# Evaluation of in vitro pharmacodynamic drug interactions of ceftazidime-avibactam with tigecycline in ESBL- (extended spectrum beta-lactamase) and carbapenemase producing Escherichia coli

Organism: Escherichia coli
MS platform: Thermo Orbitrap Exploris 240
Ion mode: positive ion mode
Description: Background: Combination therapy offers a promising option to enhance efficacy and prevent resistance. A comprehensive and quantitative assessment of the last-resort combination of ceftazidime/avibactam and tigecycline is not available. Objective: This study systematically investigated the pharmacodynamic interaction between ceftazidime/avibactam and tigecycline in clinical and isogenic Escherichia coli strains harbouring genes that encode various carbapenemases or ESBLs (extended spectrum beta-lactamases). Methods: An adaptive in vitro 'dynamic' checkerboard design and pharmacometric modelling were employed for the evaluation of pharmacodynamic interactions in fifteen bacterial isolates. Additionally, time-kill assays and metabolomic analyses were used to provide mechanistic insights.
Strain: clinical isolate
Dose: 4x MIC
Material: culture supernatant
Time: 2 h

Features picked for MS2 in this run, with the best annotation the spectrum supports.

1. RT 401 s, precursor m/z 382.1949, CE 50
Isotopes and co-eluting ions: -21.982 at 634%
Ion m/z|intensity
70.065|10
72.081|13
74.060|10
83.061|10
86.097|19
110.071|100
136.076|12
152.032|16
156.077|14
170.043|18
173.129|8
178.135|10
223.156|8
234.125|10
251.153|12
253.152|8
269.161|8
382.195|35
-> Ion C16H29N3NaO6+, likely [M+Na]+ of C16H29N3O6; structure open. (p = 0.93).
Chance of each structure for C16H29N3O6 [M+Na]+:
- 0.14 Ile-Val-Glu, CCC(C)C(N)C(=O)NC(C(=O)NC(CCC(=O)O)C(=O)O)C(C)C
- 0.09 Leu-Val-Glu, CC(C)CC(N)C(=O)NC(C(=O)NC(CCC(=O)O)C(=O)O)C(C)C
- 0.77 other
Assigned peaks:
- m/z 70.065 C4H8N+
- m/z 72.081 C4H10N+
- m/z 74.060 C3H8NO+
- m/z 83.061 C4H7N2+
- m/z 86.097 C5H12N+
- m/z 110.071 C5H8N3+
- m/z 136.076 C8H10NO+
- m/z 152.032 C5H7NNaO3+
- m/z 156.077 C6H10N3O2+
- m/z 170.043 C5H9NNaO4+
- m/z 173.129 C8H17N2O2+
- m/z 178.135 C12H18O+•
- m/z 253.152 C11H22N2NaO3+
- m/z 382.195 C16H29N3NaO6+ precursor

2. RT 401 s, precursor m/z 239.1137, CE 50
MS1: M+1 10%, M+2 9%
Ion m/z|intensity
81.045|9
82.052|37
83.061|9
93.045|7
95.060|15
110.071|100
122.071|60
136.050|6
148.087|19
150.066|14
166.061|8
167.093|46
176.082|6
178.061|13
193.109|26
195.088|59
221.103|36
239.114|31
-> Ion formula C10H15N4O3+; adduct and structure open. May be an in-source fragment. (p = 0.99).
Assigned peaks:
- m/z 81.045 C4H5N2+
- m/z 83.061 C4H7N2+
- m/z 93.045 C5H5N2+
- m/z 95.060 C5H7N2+
- m/z 110.071 C5H8N3+
- m/z 122.071 C6H8N3+
- m/z 136.050 C6H6N3O+
- m/z 148.087 C8H10N3+ (loss of C2H5NO3)
- m/z 150.066 C7H8N3O+ (loss of C3H7NO2)
- m/z 166.061 C7H8N3O2+ (loss of C3H7NO)
- m/z 167.093 C7H11N4O+ (loss of C3H4O2)
- m/z 176.082 C9H10N3O+ (loss of CH5NO2)
- m/z 178.061 C8H8N3O2+ (loss of C2H7NO)
- m/z 193.109 C9H13N4O+ (loss of CH2O2)
- m/z 195.088 C8H11N4O2+ (loss of C2H4O)
- m/z 221.103 C10H13N4O2+ (loss of H2O)
- m/z 239.114 C10H15N4O3+ precursor

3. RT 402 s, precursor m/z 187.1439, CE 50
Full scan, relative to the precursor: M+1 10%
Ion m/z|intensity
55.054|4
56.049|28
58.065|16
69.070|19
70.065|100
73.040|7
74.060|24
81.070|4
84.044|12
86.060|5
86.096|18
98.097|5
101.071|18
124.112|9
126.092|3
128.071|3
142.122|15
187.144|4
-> Ion formula C9H19N2O2+; adduct and structure open. May be an in-source fragment. (p = 0.99).
Assigned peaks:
- m/z 55.054 C4H7+
- m/z 56.049 C3H6N+
- m/z 58.065 C3H8N+
- m/z 69.070 C5H9+
- m/z 70.065 C4H8N+
- m/z 73.040 C2H5N2O+
- m/z 74.060 C3H8NO+
- m/z 81.070 C6H9+
- m/z 84.044 C4H6NO+
- m/z 86.060 C4H8NO+
- m/z 86.096 C5H12N+
- m/z 98.097 C6H12N+ (loss of C3H7NO2)
- m/z 101.071 C4H9N2O+ (loss of C5H10O)
- m/z 124.112 C8H14N+ (loss of CH5NO2)
- m/z 142.122 C8H16NO+ (loss of CH3NO)
- m/z 187.144 C9H19N2O2+ precursor

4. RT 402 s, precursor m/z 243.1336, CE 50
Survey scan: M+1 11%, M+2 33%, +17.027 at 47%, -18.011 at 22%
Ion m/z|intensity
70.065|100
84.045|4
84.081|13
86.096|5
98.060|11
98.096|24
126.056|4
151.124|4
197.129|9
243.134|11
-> Ion C11H19N2O4+, likely [M+H]+ of C11H18N2O4; structure open. (p = 0.95).
Assigned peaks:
- m/z 70.065 C4H8N+
- m/z 84.045 C4H6NO+
- m/z 84.081 C5H10N+
- m/z 86.096 C5H12N+
- m/z 98.060 C5H8NO+
- m/z 98.096 C6H12N+
- m/z 126.056 C6H8NO2+
- m/z 151.124 C9H15N2+ (loss of C2H4O4)
- m/z 197.129 C10H17N2O2+ (loss of CH2O2)
- m/z 243.134 C11H19N2O4+ precursor

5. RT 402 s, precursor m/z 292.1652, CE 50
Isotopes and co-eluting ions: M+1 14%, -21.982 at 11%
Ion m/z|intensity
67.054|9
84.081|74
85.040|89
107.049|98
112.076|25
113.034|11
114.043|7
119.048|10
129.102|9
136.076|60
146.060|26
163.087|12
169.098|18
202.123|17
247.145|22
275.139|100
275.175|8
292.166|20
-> Ion C15H22N3O3+, likely [M+H]+ of C15H21N3O3; structure open. (p = 0.97).
Assigned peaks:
- m/z 67.054 C5H7+
- m/z 84.081 C5H10N+
- m/z 85.040 C3H5N2O+
- m/z 107.049 C7H7O+
- m/z 112.076 C6H10NO+
- m/z 113.034 C4H5N2O2+
- m/z 119.048 C8H7O+
- m/z 129.102 C6H13N2O+
- m/z 136.076 C8H10NO+
- m/z 146.060 C9H8NO+
- m/z 163.087 C9H11N2O+
- m/z 169.098 C8H13N2O2+
- m/z 202.123 C13H16NO+ (loss of C2H6N2O2)
- m/z 275.139 C15H19N2O3+ (loss of NH3)
- m/z 292.166 C15H22N3O3+ precursor

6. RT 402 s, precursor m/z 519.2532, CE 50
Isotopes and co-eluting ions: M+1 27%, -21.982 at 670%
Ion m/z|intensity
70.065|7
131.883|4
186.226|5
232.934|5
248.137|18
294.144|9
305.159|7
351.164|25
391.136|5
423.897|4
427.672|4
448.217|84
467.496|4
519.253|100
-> Ion C22H36N6NaO7+, likely [M+Na]+ of C22H36N6O7; structure open. Likely class: Polypeptides. (p = 0.96).
Chance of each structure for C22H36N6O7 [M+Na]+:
- 0.38 CC(NC(=O)C1CCCN1C(=O)CNC(=O)C(NC(=O)C1CCCN1C(=O)CN)C(C)C)C(=O)O
- 0.62 other
Assigned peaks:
- m/z 70.065 C4H8N+
- m/z 248.137 C11H19N3NaO2+
- m/z 294.144 C14H20N3O4+
- m/z 305.159 C14H25O7+
- m/z 351.164 C14H24N4NaO5+
- m/z 448.217 C19H31N5NaO6+ (loss of C3H5NO)
- m/z 519.253 C22H36N6NaO7+ precursor

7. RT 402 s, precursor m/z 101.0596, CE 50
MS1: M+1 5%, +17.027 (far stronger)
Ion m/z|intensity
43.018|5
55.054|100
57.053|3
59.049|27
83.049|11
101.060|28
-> Ion formula C5H9O2+; adduct and structure open. (p = 1.00).
Assigned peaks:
- m/z 43.018 C2H3O+ (loss of C3H6O)
- m/z 55.054 C4H7+ (loss of CH2O2)
- m/z 59.049 C3H7O+ (loss of C2H2O)
- m/z 83.049 C5H7O+ (loss of H2O)
- m/z 101.060 C5H9O2+ precursor

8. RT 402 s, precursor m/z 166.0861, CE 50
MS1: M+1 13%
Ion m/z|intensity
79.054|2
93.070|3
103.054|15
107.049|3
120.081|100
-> Putatively Phenylalanine (C9H11NO2, [M+H]+): c1ccccc1CC(N)C(=O)O.
Assigned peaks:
- m/z 79.054 C6H7+ (loss of C3H5NO2)
- m/z 93.070 C7H9+ (loss of C2H3NO2)
- m/z 103.054 C8H7+ (loss of CH5NO2)
- m/z 107.049 C7H7O+ (loss of C2H5NO)
- m/z 120.081 C8H10N+ (loss of CH2O2)

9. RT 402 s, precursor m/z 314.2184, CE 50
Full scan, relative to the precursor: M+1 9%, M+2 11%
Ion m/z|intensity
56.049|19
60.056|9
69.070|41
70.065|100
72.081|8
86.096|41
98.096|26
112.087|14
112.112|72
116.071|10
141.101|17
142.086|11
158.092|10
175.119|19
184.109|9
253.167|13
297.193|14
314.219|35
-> Ion C14H28N5O3+, likely [M+H]+ of C14H27N5O3; structure open. Likely class: Carboxylic acids and derivatives. (p = 0.81).
Assigned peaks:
- m/z 56.049 C3H6N+
- m/z 69.070 C5H9+
- m/z 70.065 C4H8N+
- m/z 72.081 C4H10N+
- m/z 86.096 C5H12N+
- m/z 98.096 C6H12N+
- m/z 112.087 C5H10N3+
- m/z 112.112 C7H14N+
- m/z 116.071 C5H10NO2+
- m/z 141.101 C7H13N2O+
- m/z 142.086 C7H12NO2+
- m/z 158.092 C6H12N3O2+
- m/z 175.119 C6H15N4O2+
- m/z 253.167 C12H21N4O2+ (loss of C2H7NO)
- m/z 297.193 C14H25N4O3+ (loss of NH3)
- m/z 314.219 C14H28N5O3+ precursor

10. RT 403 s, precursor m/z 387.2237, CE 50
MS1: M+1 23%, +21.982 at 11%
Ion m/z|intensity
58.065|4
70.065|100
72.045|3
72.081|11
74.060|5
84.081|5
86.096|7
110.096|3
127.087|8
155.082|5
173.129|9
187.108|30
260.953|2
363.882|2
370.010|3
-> Ion C17H31N4O6+, likely [M+H]+ of C17H30N4O6; structure open. (p = 0.97).
Chance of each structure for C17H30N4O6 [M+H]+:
- 0.18 CC(NC(=O)C1CCCN1C(=O)C(NC(=O)C(N)C(C)O)C(C)C)C(=O)O (in silico)
- 0.06 CC(C)C(NC(=O)C(N)C(C)O)C(=O)N1CCCC1C(=O)N(C)CC(=O)O
- 0.76 other
Assigned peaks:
- m/z 70.065 C4H8N+
- m/z 72.081 C4H10N+
- m/z 74.060 C3H8NO+
- m/z 84.081 C5H10N+
- m/z 86.096 C5H12N+
- m/z 127.087 C6H11N2O+
- m/z 155.082 C7H11N2O2+
- m/z 173.129 C8H17N2O2+
- m/z 187.108 C8H15N2O3+

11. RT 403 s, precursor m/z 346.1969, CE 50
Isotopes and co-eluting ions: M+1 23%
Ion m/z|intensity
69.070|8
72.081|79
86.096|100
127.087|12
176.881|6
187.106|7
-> Ion C15H28N3O6+, likely [M+H]+ of C15H27N3O6; structure open. (p = 0.97).
Assigned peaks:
- m/z 69.070 C5H9+
- m/z 72.081 C4H10N+
- m/z 86.096 C5H12N+
- m/z 127.087 C6H11N2O+

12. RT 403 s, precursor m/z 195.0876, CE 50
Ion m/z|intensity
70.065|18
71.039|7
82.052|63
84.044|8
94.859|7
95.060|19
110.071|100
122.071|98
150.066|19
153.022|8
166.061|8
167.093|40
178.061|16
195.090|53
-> No confident match or formula.

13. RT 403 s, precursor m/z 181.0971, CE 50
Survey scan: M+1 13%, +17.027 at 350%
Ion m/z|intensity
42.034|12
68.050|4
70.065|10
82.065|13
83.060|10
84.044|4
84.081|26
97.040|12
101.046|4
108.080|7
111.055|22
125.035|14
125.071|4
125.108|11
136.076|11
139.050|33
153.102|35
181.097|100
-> Ion formula C9H13N2O2+; adduct and structure open. (p = 0.98).
Assigned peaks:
- m/z 42.034 C2H4N+
- m/z 68.050 C4H6N+
- m/z 70.065 C4H8N+
- m/z 82.065 C5H8N+ (loss of C4H5NO2)
- m/z 83.060 C4H7N2+ (loss of C5H6O2)
- m/z 84.044 C4H6NO+ (loss of C5H7NO)
- m/z 84.081 C5H10N+ (loss of C4H3NO2)
- m/z 97.040 C4H5N2O+ (loss of C5H8O)
- m/z 108.080 C7H10N+ (loss of C2H3NO2)
- m/z 111.055 C5H7N2O+ (loss of C4H6O)
- m/z 125.035 C5H5N2O2+ (loss of C4H8)
- m/z 125.071 C6H9N2O+ (loss of C3H4O)
- m/z 125.108 C7H13N2+ (loss of C2O2)
- m/z 136.076 C8H10NO+ (loss of CH3NO)
- m/z 139.050 C6H7N2O2+ (loss of C3H6)
- m/z 153.102 C8H13N2O+ (loss of CO)
- m/z 181.097 C9H13N2O2+ precursor

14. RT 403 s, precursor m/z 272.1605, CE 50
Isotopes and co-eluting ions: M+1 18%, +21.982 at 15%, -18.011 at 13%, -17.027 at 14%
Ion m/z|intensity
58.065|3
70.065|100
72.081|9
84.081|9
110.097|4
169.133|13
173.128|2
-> Ion C12H22N3O4+, likely [M+H]+ of C12H21N3O4; structure open. Likely class: Carboxylic acids and derivatives. (p = 0.99).
Chance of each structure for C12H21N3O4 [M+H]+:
- 0.30 Pro-Val-Gly, CC(C)C(NC(=O)C1CCCN1)C(=O)NCC(=O)O
- 0.04 Pro-Gly-Val, CC(C)C(NC(=O)CNC(=O)C1CCCN1)C(=O)O
- 0.66 other
Assigned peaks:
- m/z 70.065 C4H8N+
- m/z 72.081 C4H10N+
- m/z 84.081 C5H10N+
- m/z 110.097 C7H12N+
- m/z 169.133 C9H17N2O+

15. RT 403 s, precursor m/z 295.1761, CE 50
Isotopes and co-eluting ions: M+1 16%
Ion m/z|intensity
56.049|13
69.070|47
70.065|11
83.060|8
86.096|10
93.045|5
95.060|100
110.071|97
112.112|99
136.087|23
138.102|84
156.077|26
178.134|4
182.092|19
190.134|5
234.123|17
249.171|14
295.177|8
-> Ion C14H23N4O3+, likely [M+H]+ of C14H22N4O3; structure open. (p = 0.80).
Assigned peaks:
- m/z 56.049 C3H6N+
- m/z 69.070 C5H9+
- m/z 70.065 C4H8N+
- m/z 83.060 C4H7N2+
- m/z 86.096 C5H12N+
- m/z 93.045 C5H5N2+
- m/z 95.060 C5H7N2+
- m/z 110.071 C5H8N3+
- m/z 112.112 C7H14N+
- m/z 136.087 C7H10N3+
- m/z 138.102 C7H12N3+
- m/z 156.077 C6H10N3O2+
- m/z 178.134 C10H16N3+
- m/z 182.092 C8H12N3O2+
- m/z 190.134 C11H16N3+
- m/z 234.123 C12H16N3O2+ (loss of C2H7NO)
- m/z 249.171 C13H21N4O+ (loss of CH2O2)
- m/z 295.177 C14H23N4O3+ precursor

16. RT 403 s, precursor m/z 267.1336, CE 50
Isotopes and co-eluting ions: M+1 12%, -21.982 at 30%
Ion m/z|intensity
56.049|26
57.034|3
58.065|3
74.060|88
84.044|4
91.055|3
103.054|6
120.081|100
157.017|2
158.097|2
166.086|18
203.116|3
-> [M+H]+ of C13H18N2O4. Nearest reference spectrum H-Thr-Phe-OH, c1cccc(CC(NC(=O)C(N)C(C)O)C(=O)O)c1; the fit is partial, so an isomer is as likely.
Assigned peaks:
- m/z 56.049 C3H6N+
- m/z 57.034 C3H5O+
- m/z 58.065 C3H8N+
- m/z 74.060 C3H8NO+
- m/z 84.044 C4H6NO+
- m/z 91.055 C7H7+
- m/z 120.081 C8H10N+
- m/z 158.097 C11H12N+
- m/z 166.086 C9H12NO2+

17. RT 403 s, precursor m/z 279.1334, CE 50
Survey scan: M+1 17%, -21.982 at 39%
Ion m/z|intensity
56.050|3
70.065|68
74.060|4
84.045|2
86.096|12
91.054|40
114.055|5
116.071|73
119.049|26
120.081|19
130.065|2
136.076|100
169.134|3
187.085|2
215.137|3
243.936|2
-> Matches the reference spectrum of tyrosyl-proline. Formula C14H18N2O4, ion [M+H]+, structure NC(Cc1ccc(O)cc1)C(=O)N1CCCC1C(=O)O.
Assigned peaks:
- m/z 70.065 C4H8N+ pyrrolinium (proline/pyrrolidine immonium)
- m/z 84.045 C4H6NO+
- m/z 86.096 C5H12N+
- m/z 91.054 C7H7+ benzyl/tropylium
- m/z 114.055 C5H8NO2+ from *N1CCCC1C(=O)O
- m/z 116.071 C5H10NO2+ from *N1CCCC1C(=O)O
- m/z 119.049 C8H7O+
- m/z 120.081 C8H10N+ phenylalanine immonium
- m/z 136.076 C8H10NO+ tyrosine immonium

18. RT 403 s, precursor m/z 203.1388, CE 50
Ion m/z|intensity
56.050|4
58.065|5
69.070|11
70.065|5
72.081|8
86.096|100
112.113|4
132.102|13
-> Ion formula C9H19N2O3+; adduct and structure open. Likely class: Carboxylic acids and derivatives. (p = 1.00).
Assigned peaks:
- m/z 58.065 C3H8N+
- m/z 69.070 C5H9+
- m/z 70.065 C4H8N+
- m/z 72.081 C4H10N+
- m/z 86.096 C5H12N+
- m/z 112.113 C7H14N+ (loss of C2H5NO3)
- m/z 132.102 C6H14NO2+ (loss of C3H5NO)

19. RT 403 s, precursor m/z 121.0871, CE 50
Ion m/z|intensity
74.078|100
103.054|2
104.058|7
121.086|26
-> Unassigned.

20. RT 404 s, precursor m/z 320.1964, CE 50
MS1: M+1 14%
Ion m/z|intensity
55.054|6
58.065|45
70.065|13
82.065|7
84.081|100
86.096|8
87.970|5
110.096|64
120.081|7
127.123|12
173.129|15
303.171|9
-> Ion C17H26N3O3+, likely [M+H]+ of C17H25N3O3; structure open. Likely class: Carboxylic acids and derivatives. (p = 0.95).
Assigned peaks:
- m/z 55.054 C4H7+
- m/z 58.065 C3H8N+
- m/z 70.065 C4H8N+
- m/z 82.065 C5H8N+
- m/z 84.081 C5H10N+
- m/z 86.096 C5H12N+
- m/z 110.096 C7H12N+
- m/z 120.081 C8H10N+
- m/z 127.123 C7H15N2+

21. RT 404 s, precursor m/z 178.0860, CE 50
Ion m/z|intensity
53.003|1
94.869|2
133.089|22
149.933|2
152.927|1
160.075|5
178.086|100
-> Ion C10H12NO2+, likely [M+H]+ of C10H11NO2; structure open. (p = 0.91).
Chance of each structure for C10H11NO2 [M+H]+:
- 0.18 4-(5-methyl-3-pyridinyl)but-3-enoic acid, Cc1cncc(C=CCC(=O)O)c1
- 0.08 2-cyclopropyl-2-pyridin-4-ylacetic acid, O=C(O)C(c1ccncc1)C1CC1
- 0.74 other
Assigned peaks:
- m/z 53.003 C3HO+
- m/z 160.075 C10H10NO+ (loss of H2O)
- m/z 178.086 C10H12NO2+ precursor

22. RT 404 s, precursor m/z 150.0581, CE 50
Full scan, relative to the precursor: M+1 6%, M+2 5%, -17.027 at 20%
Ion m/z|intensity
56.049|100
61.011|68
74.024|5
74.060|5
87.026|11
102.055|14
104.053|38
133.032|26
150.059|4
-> [M+H]+, C5H11NO2S, CSCCC(N)C(=O)O, Methionine [level 2].
Assigned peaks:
- m/z 56.049 C3H6N+ (loss of C2H6O2S)
- m/z 61.011 C2H5S+ (loss of C3H7NO2)
- m/z 74.024 C2H4NO2+ (loss of C3H8S)
- m/z 74.060 C3H8NO+ (loss of C2H4OS)
- m/z 87.026 C4H7S+ (loss of CH5NO2)
- m/z 102.055 C4H8NO2+ (loss of CH4S)
- m/z 104.053 C4H10NS+ (loss of CH2O2)
- m/z 133.032 C5H9O2S+ (loss of NH3)
- m/z 150.059 C5H12NO2S+ precursor

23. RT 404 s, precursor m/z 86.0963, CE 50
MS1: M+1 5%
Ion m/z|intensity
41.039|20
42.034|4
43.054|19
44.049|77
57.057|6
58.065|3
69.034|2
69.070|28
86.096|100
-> Ion formula C5H12N+; adduct and structure open. May be an in-source fragment. (p = 1.00).
Assigned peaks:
- m/z 41.039 C3H5+ (loss of C2H7N)
- m/z 42.034 C2H4N+ (loss of C3H8)
- m/z 43.054 C3H7+ (loss of C2H5N)
- m/z 44.049 C2H6N+ (loss of C3H6)
- m/z 69.070 C5H9+ (loss of NH3)
- m/z 86.096 C5H12N+ precursor

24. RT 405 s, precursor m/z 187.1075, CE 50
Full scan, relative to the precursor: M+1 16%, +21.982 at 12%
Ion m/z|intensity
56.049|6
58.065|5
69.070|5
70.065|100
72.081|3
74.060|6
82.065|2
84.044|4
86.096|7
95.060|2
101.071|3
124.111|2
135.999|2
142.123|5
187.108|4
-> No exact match. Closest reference: H-Pro-Val-OH, CC(C)C(NC(=O)C1CCCN1)C(=O)O ([M+H]+ 215.1390), shifted by -28.0313 (-C2H4). 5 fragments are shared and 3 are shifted. Formula C8H14N2O3, [M+H]+. The scaffold is a hypothesis.
Assigned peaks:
- m/z 56.049 C3H6N+
- m/z 58.065 C3H8N+
- m/z 69.070 C5H9+
- m/z 70.065 C4H8N+
- m/z 72.081 C4H10N+
- m/z 74.060 C3H8NO+
- m/z 84.044 C4H6NO+
- m/z 86.096 C5H12N+
- m/z 101.071 C4H9N2O+ (loss of C4H6O2)
- m/z 187.108 C8H15N2O3+ precursor

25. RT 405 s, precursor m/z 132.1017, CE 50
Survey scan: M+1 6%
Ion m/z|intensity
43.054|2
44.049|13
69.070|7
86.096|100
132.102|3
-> Tentative: Leucine (C6H13NO2, [M+H]+), CC(C)CC(N)C(=O)O, or a close isomer. Alternative with the same formula: Norleucine (CCCCC(N)C(=O)O).
Assigned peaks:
- m/z 43.054 C3H7+ (loss of C3H7NO2)
- m/z 44.049 C2H6N+ (loss of C4H8O2)
- m/z 69.070 C5H9+ (loss of CH5NO2)
- m/z 86.096 C5H12N+ (loss of CH2O2)
- m/z 132.102 C6H14NO2+ precursor

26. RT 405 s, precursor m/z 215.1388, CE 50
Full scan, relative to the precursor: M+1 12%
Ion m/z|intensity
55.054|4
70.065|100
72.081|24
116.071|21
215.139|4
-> H-Pro-Val-OH, C10H18N2O3, [M+H]+, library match (level 2). SMILES CC(C)C(NC(=O)C1CCCN1)C(=O)O.
Assigned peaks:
- m/z 55.054 C4H7+
- m/z 70.065 C4H8N+ pyrrolinium (proline/pyrrolidine immonium)
- m/z 72.081 C4H10N+ valine immonium
- m/z 116.071 C5H10NO2+ from *NC(C(=O)O)C(C)C
- m/z 215.139 C10H19N2O3+ precursor

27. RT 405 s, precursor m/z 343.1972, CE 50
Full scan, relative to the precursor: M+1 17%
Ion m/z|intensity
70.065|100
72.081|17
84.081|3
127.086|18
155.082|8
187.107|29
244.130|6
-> Ion C15H27N4O5+, likely [M+H]+ of C15H26N4O5; structure open. (p = 1.00).
Chance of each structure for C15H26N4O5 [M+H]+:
- 0.23 CC(NC(=O)C1CCCN1C(=O)CNC(=O)C(N)C(C)C)C(=O)O (in silico)
- 0.77 other
Assigned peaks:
- m/z 70.065 C4H8N+
- m/z 72.081 C4H10N+
- m/z 127.086 C6H11N2O+
- m/z 155.082 C7H11N2O2+
- m/z 187.107 C8H15N2O3+

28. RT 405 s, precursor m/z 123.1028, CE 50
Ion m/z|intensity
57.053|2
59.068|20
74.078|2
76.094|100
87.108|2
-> Not annotated.

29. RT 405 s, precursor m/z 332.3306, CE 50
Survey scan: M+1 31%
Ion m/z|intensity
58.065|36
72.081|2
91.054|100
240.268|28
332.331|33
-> Ion formula C23H42N+; adduct and structure open. (p = 1.00).
Assigned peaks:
- m/z 58.065 C3H8N+
- m/z 91.054 C7H7+
- m/z 240.268 C16H34N+ (loss of C7H8)
- m/z 332.331 C23H42N+ precursor
